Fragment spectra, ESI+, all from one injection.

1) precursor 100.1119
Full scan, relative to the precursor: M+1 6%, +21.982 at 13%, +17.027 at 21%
[55.0543;185[C4H7+ (loss of C2H7N)] 83.0855;86[C6H11+ (loss of NH3)] 100.1119;999[C6H14N+ (precursor)]]
Call: Ion formula C6H14N+; adduct and structure open. Eluted at 16.7 min. Energy setting: 50.

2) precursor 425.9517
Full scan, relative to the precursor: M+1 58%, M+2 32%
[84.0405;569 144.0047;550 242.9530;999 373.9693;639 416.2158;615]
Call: Not annotated. Eluted at 16.7 min. Energy setting: 50.

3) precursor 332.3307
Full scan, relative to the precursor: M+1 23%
[55.9051;20 58.0650;394[C3H8N+] 91.0541;999[C7H7+] 240.2682;195[C16H34N+ (loss of C7H8)] 240.2926;24 244.9490;22 332.3308;551[C23H42N+ (precursor)]]
Call: Ion formula C23H42N+; adduct and structure open. Likely class: Benzene and substituted derivatives. Eluted at 16.7 min. Energy setting: 50.

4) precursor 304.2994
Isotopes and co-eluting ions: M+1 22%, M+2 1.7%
[58.0650;357[C3H8N+] 91.0541;999[C7H7+] 101.8940;47 174.0399;38 212.2374;204[C14H30N+ (loss of C7H8)] 256.9513;36 304.3003;530[C21H38N+ (precursor)]]
Call: Ion formula C21H38N+; adduct and structure open. Likely class: Benzene and substituted derivatives. Eluted at 16.7 min. Energy setting: 50.

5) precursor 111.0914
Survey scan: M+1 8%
[41.0384;14[C3H5+ (loss of C3H6N2)] 42.0340;17[C2H4N+ (loss of C4H7N)] 70.0651;172[C4H8N+ (loss of C2H3N)] 111.0916;999[C6H11N2+ (precursor)]]
Call: Ion formula C6H11N2+; adduct and structure open. Eluted at 16.7 min. Energy setting: 50.

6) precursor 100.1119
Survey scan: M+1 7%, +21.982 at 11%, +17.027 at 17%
[55.0543;142[C4H7+ (loss of C2H7N)] 83.0857;90[C6H11+ (loss of NH3)] 100.1120;999[C6H14N+ (precursor)]]
Call: Ion formula C6H14N+; adduct and structure open. Eluted at 16.7 min. Energy setting: 50.

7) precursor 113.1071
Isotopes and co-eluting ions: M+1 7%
[44.0495;79[C2H6N+ (loss of C4H7N)] 49.9759;33 70.0650;266[C4H8N+ (loss of C2H5N)] 96.0452;47 96.0808;280[C6H10N+ (loss of NH3)] 113.1072;999[C6H13N2+ (precursor)]]
Call: Ion formula C6H13N2+; adduct and structure open. Eluted at 16.8 min. Energy setting: 50.
Candidates for C6H12N2 [M+H]+, with the chance of each: 2,4,5-trimethyl-2,3-dihydro-1H-imidazole, CC1=C(C)NC(C)N1: 0.06; 5,6-dimethyl-1,2,3,6-tetrahydropyrazine, CC1=NCCNC1C: 0.06; 1,2,3,6,7,8-hexahydro-1,4-diazocine, C1=NCCNCCC1: 0.06; 1-[(2R)-pyrrolidin-2-yl]ethanimine, CC(=N)C1CCCN1: 0.03; other: 0.79

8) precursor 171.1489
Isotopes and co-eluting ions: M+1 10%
[46.0650;999[C2H8N+ (loss of C7H11NO)] 55.0543;414[C4H7+ (loss of C5H12N2O)] 72.0445;871[C3H6NO+ (loss of C6H13N)] 81.1138;181 89.0711;587[C3H9N2O+ (loss of C6H10)] 102.0220;289 148.0269;315 171.1496;402[C9H19N2O+ (precursor)]]
Call: Ion C9H19N2O+, likely [M+H]+ of C9H18N2O; structure open. Likely class: Organic carbonic acids and derivatives. Eluted at 16.8 min. Energy setting: 50.
Candidates for C9H18N2O [M+H]+, with the chance of each: 3-Cyclohexyl-1,1-dimethylurea, CN(C)C(=O)NC1CCCCC1: 0.30; other: 0.70

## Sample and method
MS platform: Thermo Orbitrap Exploris 240
Run type: pooled QC
This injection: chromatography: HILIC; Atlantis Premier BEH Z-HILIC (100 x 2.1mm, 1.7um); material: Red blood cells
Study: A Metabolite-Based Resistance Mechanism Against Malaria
